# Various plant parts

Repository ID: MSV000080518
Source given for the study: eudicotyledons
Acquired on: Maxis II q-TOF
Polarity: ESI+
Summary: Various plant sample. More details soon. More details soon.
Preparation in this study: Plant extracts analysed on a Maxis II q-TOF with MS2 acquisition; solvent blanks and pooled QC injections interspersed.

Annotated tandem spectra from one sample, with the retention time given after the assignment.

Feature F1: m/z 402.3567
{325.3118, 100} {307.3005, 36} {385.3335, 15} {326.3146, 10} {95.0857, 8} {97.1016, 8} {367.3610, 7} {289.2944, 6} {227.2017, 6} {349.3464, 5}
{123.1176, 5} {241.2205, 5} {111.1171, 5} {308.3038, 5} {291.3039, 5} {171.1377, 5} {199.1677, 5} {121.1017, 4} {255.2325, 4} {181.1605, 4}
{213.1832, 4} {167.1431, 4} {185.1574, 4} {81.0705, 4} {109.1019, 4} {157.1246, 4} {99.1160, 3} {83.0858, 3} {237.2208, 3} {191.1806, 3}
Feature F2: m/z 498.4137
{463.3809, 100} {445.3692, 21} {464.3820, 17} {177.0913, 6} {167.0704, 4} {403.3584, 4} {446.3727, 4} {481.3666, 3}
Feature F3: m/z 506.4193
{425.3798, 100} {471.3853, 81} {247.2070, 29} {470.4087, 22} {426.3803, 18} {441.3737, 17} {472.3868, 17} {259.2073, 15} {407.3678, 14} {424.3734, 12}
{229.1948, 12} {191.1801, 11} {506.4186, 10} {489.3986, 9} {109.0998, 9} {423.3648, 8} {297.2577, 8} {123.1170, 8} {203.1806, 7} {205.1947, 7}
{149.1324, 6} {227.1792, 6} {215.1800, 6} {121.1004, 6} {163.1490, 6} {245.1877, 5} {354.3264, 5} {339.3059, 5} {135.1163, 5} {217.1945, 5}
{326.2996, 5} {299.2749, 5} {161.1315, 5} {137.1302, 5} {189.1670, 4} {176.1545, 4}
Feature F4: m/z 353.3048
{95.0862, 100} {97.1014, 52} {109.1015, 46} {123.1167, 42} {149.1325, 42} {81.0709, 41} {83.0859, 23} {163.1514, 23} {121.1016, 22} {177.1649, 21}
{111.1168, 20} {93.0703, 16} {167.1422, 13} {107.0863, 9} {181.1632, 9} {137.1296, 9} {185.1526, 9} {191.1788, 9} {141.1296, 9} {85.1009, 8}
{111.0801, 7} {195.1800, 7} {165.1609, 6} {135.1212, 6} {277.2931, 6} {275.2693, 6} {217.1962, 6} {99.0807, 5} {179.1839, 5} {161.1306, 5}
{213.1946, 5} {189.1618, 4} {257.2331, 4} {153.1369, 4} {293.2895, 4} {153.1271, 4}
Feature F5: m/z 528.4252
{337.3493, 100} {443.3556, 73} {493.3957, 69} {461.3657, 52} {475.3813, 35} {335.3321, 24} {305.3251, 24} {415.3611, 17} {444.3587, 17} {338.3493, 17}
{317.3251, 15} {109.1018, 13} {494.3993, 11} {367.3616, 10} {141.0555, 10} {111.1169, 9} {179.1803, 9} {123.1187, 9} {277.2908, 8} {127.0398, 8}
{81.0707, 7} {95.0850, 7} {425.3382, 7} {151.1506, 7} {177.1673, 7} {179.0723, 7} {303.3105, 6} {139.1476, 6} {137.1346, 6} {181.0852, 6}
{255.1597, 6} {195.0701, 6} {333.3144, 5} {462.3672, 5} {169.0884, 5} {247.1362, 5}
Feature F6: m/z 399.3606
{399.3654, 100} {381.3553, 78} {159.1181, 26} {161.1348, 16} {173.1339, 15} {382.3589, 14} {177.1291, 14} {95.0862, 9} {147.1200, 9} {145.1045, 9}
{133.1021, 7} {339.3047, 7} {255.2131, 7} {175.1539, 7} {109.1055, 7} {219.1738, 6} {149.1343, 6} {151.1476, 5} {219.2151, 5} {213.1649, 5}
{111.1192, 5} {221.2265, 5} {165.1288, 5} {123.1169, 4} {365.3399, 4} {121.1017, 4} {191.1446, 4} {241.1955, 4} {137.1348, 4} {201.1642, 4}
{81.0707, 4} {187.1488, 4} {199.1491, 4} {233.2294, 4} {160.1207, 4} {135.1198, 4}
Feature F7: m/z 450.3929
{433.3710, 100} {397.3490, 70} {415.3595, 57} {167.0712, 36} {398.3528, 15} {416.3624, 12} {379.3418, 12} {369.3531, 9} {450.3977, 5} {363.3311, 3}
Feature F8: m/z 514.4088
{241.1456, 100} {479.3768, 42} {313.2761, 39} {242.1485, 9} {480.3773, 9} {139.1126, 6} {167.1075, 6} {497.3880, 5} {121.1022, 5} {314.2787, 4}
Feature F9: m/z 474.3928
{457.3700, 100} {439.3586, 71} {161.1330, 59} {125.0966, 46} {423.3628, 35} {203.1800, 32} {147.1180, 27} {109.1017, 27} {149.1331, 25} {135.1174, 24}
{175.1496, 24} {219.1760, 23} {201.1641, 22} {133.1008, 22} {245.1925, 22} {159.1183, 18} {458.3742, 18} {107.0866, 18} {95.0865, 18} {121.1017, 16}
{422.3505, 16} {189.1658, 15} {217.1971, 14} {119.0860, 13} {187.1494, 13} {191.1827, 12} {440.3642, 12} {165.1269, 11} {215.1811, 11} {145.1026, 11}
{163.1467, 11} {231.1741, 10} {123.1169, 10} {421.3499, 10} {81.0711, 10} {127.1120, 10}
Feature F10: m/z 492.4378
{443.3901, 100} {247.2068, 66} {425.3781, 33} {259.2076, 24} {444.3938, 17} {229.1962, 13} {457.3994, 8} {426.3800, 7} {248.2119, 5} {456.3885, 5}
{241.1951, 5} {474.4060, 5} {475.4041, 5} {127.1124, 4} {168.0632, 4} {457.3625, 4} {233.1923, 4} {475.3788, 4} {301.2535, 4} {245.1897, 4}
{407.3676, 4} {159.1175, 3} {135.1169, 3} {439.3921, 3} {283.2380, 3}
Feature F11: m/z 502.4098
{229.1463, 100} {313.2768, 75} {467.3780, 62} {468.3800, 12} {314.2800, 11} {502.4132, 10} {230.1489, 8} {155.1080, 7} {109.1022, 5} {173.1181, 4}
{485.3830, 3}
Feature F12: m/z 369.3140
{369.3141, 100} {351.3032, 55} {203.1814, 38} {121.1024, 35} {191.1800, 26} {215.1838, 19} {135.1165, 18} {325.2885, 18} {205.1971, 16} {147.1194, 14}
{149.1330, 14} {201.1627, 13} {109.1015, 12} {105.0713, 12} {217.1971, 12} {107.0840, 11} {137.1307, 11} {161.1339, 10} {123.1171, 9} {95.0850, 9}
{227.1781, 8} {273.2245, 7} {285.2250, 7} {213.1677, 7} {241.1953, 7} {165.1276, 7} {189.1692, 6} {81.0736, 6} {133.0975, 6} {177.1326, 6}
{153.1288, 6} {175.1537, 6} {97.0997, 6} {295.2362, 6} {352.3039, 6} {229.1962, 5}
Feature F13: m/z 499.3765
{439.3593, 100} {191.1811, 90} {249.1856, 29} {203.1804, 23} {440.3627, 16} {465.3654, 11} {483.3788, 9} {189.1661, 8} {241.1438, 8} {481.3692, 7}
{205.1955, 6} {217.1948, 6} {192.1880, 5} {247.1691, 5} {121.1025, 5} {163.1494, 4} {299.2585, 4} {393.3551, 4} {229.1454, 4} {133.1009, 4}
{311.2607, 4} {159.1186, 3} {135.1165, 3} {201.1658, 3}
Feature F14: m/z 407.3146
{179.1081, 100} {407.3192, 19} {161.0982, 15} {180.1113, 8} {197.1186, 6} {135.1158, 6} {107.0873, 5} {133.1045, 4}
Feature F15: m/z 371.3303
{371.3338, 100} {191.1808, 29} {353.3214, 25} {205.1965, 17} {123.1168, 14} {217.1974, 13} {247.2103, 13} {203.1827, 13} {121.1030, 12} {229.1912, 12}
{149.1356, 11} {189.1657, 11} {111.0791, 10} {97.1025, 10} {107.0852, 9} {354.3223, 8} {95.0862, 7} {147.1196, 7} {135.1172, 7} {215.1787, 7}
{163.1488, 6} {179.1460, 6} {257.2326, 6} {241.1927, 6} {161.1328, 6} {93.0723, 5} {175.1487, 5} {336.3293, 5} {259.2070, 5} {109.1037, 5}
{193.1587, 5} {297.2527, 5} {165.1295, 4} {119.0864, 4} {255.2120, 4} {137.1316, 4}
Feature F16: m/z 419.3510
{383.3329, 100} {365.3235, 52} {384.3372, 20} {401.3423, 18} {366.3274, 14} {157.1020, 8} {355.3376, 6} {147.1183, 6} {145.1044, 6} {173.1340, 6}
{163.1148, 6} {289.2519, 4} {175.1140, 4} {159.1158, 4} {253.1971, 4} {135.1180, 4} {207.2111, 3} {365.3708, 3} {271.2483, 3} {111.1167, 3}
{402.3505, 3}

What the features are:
F1 (402.3567): Tentative composition C23H48NO4+. Confidence 0.62. RT = 13.30 min.
Peaks:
95.0857: C7H11+
97.1016: C7H13+
111.1171: C8H15+
171.1377: C10H19O2+
181.1605: C12H21O+
199.1677: C12H23O2+
227.2017: C14H27O2+
255.2325: C16H31O2+
291.3039: C21H39+
307.3005: C21H39O+
325.3118: C21H41O2+
385.3335: C23H45O4+
F2 (498.4137): Likely formula C29H52O5 ([M+NH4]+, ion C29H56NO5+). Confidence 0.95. RT = 12.61 min.
Peaks:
167.0704: C9H11O3+
177.0913: C11H13O2+
445.3692: C29H49O3+
463.3809: C29H51O4+
F3 (506.4193): Tentative composition C31H56NO4+. Confidence 0.54. RT = 12.66 min.
Peaks:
109.0998: C8H13+
191.1801: C14H23+
203.1806: C15H23+
205.1947: C15H25+
215.1800: C16H23+
217.1945: C16H25+
227.1792: C17H23+
229.1948: C17H25+
245.1877: C17H25O+
247.2070: C17H27O+
259.2073: C18H27O+
299.2749: C22H35+
407.3678: C30H47+
423.3648: C30H47O+
424.3734: C26H50NO3+
425.3798: C30H49O+
441.3737: C30H49O2+
471.3853: C31H51O3+
489.3986: C31H53O4+
506.4186: C31H56NO4+ precursor
F4 (353.3048): Level 3: related to FA 18:2;O, with +C4H8 (+56.0626 Da). Ion C22H41O3+, neutral C22H40O3. Reads as C4H8 more (longer chain). Treat the relationship as a lead only. RT = 12.48 min.
Peaks:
81.0709: C6H9+
83.0859: C6H11+
85.1009: C6H13+
93.0703: C7H9+
95.0862: C7H11+
97.1014: C7H13+
99.0807: C6H11O+
107.0863: C8H11+
109.1015: C8H13+
111.0801: C7H11O+
111.1168: C8H15+
153.1271: C10H17O+
167.1422: C11H19O+
177.1649: C13H21+
189.1618: C14H21+
191.1788: C14H23+
F5 (528.4252): Likely formula C30H54O6 ([M+NH4]+, ion C30H58NO6+). Confidence 0.94. RT = 13.96 min.
Peaks:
81.0707: C6H9+
95.0850: C7H11+
109.1018: C8H13+
111.1169: C8H15+
127.0398: C6H7O3+
139.1476: C10H19+
141.0555: C7H9O3+
179.1803: C13H23+
181.0852: C10H13O3+
255.1597: C14H23O4+
277.2908: C20H37+
333.3144: C23H41O+
335.3321: C23H43O+
337.3493: C23H45O+
415.3611: C28H47O2+
425.3382: C29H45O2+
443.3556: C29H47O3+
461.3657: C29H49O4+
475.3813: C30H51O4+
F6 (399.3606): The ion is C28H47O+. Likely class: Steroids and steroid derivatives. RT = 13.86 min.
Peaks:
81.0707: C6H9+
95.0862: C7H11+
151.1476: C11H19+
165.1288: C11H17O+
173.1339: C13H17+
177.1291: C12H17O+
187.1488: C14H19+
191.1446: C13H19O+
199.1491: C15H19+
201.1642: C15H21+
213.1649: C16H21+
219.1738: C15H23O+
221.2265: C16H29+
241.1955: C18H25+
255.2131: C19H27+
339.3047: C25H39+
381.3553: C28H45+
399.3654: C28H47O+ precursor
Possible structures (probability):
ergosta-5,7-dien-3betabeta-ol, CC(C)C(C)CCC(C)C1CCC2C3=CC=C4CC(O)CCC4(C)C3CCC21C as [M+H]+ (0.09)
CC(C)C(C)CCC(C)C1CCC2C3C(O)C(O)C4CC(O)CCC4(C)C3CCC12C as [M+H-2H2O]+ (in silico) (0.03)
none of these (0.88)
F7 (450.3929): Level 3: related to the [M+NH4]+ ion of cholestan-6-oxo-3,5-diol (LMST01010126), CC(C)CCCC(C)C1CCC2C3CC(=O)C4(O)CC(O)CCC4(C)C3CCC12C, with +CH2 (+14.0157 Da). Ion C28H52NO3+, neutral C28H48O3. The link is tentative. RT = 13.68 min.
Peaks:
369.3531: C27H45+
397.3490: C28H45O+
415.3595: C28H47O2+
433.3710: C28H49O3+
450.3977: C28H52NO3+ precursor
F8 (514.4088): The ion is C29H56NO6+. RT = 13.85 min.
Peaks:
139.1126: C9H15O+
167.1075: C10H15O2+
313.2761: C19H37O3+
479.3768: C29H51O5+
497.3880: C29H53O6+
F9 (474.3928): Level 3: related to the [M+NH4]+ ion of 2a-Acetoxy-3,22-stictandione, CC(=O)OC1CC2(C)C(CCC3(C)C2CCC2C4(C)CCC(C)(C)C(=O)C4CCC23C)C(C)(C)C1=O, with -C2H2O (-42.0106 Da). Formula C30H48O3, [M+NH4]+. The formula is firmer than the structure. RT = 13.02 min.
Peaks:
81.0711: C6H9+
95.0865: C7H11+
107.0866: C8H11+
109.1017: C8H13+
119.0860: C9H11+
125.0966: C8H13O+
145.1026: C11H13+
187.1494: C14H19+
201.1641: C15H21+
203.1800: C15H23+
215.1811: C16H23+
219.1760: C15H23O+
421.3499: C30H45O+
439.3586: C30H47O2+
457.3700: C30H49O3+
F10 (492.4378): Likely formula C31H54O3 ([M+NH4]+, ion C31H58NO3+). RT = 12.47 min.
Peaks:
127.1124: C8H15O+
168.0632: C8H10NO3+
229.1962: C17H25+
233.1923: C16H25O+
241.1951: C18H25+
245.1897: C17H25O+
247.2068: C17H27O+
259.2076: C18H27O+
425.3781: C30H49O+
443.3901: C30H51O2+
457.3994: C31H53O2+
F11 (502.4098): The ion is C28H56NO6+. Likely class: Glycerolipids. RT = 13.92 min.
Peaks:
109.1022: C8H13+
155.1080: C9H15O2+
173.1181: C9H17O3+
313.2768: C19H37O3+
502.4132: C28H56NO6+ precursor
F12 (369.3140): Tentative composition C26H41O+. RT = 12.76 min.
Peaks:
95.0850: C7H11+
97.0997: C7H13+
105.0713: C8H9+
107.0840: C8H11+
109.1015: C8H13+
137.1307: C10H17+
153.1288: C10H17O+
165.1276: C11H17O+
191.1800: C14H23+
201.1627: C15H21+
203.1814: C15H23+
205.1971: C15H25+
217.1971: C16H25+
227.1781: C17H23+
229.1962: C17H25+
241.1953: C18H25+
325.2885: C24H37+
351.3032: C26H39+
369.3141: C26H41O+ precursor
F13 (499.3765): The ion is C32H51O4+. Likely class: Prenol lipids. Confidence 1.00. RT = 13.12 min.
Peaks:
191.1811: C14H23+
203.1804: C15H23+
205.1955: C15H25+
217.1948: C16H25+
241.1438: C13H21O4+
247.1691: C16H23O2+
249.1856: C16H25O2+
299.2585: C18H35O3+
393.3551: C29H45+
439.3593: C30H47O2+
481.3692: C32H49O3+
F14 (407.3146): Likely formula C25H42O4 ([M+H]+, ion C25H43O4+). Confidence 0.91. RT = 13.77 min.
Peaks:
179.1081: C11H15O2+
197.1186: C11H17O3+
407.3192: C25H43O4+ precursor
Possible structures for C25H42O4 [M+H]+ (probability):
CCCCCCCCCCCCCC(=O)OC1CC(C)(C)C2=CC(=O)OC2(C)C1 (in silico) (0.21)
none of these (0.79)
F15 (371.3303): The ion is C26H43O+. Confidence 0.94. RT = 12.88 min.
Peaks:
95.0862: C7H11+
97.1025: C7H13+
107.0852: C8H11+
111.0791: C7H11O+
119.0864: C9H11+
137.1316: C10H17+
191.1808: C14H23+
193.1587: C13H21O+
205.1965: C15H25+
215.1787: C16H23+
241.1927: C18H25+
255.2120: C19H27+
259.2070: C18H27O+
353.3214: C26H41+
371.3338: C26H43O+ precursor
F16 (419.3510): Likely formula C27H46O3 ([M+H]+, ion C27H47O3+). Likely class: Steroids and steroid derivatives. Confidence 0.97. RT = 13.61 min.
Peaks:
157.1020: C12H13+
173.1340: C13H17+
289.2519: C20H33O+
355.3376: C26H43+
365.3235: C27H41+
383.3329: C27H43O+
401.3423: C27H45O2+
